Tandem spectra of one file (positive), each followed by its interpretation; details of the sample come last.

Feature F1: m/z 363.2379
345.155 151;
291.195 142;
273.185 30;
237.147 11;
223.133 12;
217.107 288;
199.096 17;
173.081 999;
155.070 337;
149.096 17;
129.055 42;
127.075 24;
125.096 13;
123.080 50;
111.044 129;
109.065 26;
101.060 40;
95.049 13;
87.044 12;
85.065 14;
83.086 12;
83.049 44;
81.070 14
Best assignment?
Ion C18H35O7+, likely [M+H]+ of C18H34O7; structure open. Estimated probability 0.99. Eluted at 5.7 min.
Possible structures for C18H34O7 [M+H]+ (probability): 6-[2-[2-(2-hexoxyethoxy)ethoxy]ethoxy]-6-oxohexanoic acid, CCCCCCOCCOCCOCCOC(=O)CCCCC(=O)O (0.11) | 6-[2-(2,2-dibutoxyethoxy)ethoxy]-6-oxohexanoic acid, CCCCOC(COCCOC(=O)CCCCC(=O)O)OCCCC (0.07) | none of these (0.82)

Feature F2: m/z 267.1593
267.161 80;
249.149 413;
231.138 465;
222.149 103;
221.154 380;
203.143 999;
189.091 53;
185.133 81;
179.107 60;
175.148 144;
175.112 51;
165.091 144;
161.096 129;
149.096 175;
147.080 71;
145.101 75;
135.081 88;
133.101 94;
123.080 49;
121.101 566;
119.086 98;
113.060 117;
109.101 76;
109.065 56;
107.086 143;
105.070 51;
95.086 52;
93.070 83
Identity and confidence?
The ion is C15H23O4+. Class: Prenol lipids. Estimated probability 1.00. Eluted at 5.7 min.

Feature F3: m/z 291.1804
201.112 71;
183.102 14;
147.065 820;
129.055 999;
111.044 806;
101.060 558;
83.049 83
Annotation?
Ion C14H27O6+, likely [M+H]+ of C14H26O6; structure open. Class: Fatty Acyls. Estimated probability 0.99. Eluted at 5.7 min.

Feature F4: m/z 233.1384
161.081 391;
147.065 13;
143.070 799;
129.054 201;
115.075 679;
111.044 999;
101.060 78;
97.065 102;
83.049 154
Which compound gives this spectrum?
Ion C11H21O5+, likely [M+H]+ of C11H20O5; structure open. Estimated probability 1.00. Eluted at 5.7 min.
Possible structures for C11H20O5 [M+H]+ (probability): 6-O-(4-hydroxybutyl) 1-O-methyl hexanedioate, COC(=O)CCCCC(=O)OCCCCO (0.15) | 7-(4-hydroxybutoxy)-7-oxoheptanoic acid, O=C(O)CCCCCC(=O)OCCCCO (0.15) | neopentyl glycol adipate, CC(C)(CO)COC(=O)CCCCC(=O)O (0.03) | none of these (0.67)

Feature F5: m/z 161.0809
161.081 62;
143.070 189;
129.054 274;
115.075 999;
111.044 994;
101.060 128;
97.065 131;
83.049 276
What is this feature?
The ion is C7H13O4+. May be an in-source fragment. Estimated probability 1.00. Eluted at 5.7 min.

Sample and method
Source given for the study: environmental samples
MS platform: Q Exactive
Study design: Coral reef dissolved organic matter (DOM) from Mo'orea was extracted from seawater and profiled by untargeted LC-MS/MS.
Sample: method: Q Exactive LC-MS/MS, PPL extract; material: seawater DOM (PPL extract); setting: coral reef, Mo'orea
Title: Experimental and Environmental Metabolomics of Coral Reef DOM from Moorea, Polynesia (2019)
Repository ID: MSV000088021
